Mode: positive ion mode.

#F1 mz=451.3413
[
415.3202 | 100 C27H43O3+ (loss of 2 H2O)
397.3093 | 43 C27H41O2+ (loss of 3 H2O)
89.0595 | 25
95.0854 | 24 C7H11+
71.0855 | 24 C5H11+
433.3331 | 20
57.0701 | 19 C4H9+
109.1011 | 18 C8H13+
81.0698 | 18 C6H9+
416.3230 | 16
]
Likely formula C27H46O5 ([M+H]+, ion C27H47O5+). Eluted at 455 s.

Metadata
Source given for the study: built environment
Acquired on: Q Exactive
Sample: setting: research building; method: C18 positive ESI Q Exactive Plus; surface location: 1st floor directory by grand staircase; extract: 50% ethanol; material: plastic surface swab
Dataset: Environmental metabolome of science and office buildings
Keywords: built environment
Accession: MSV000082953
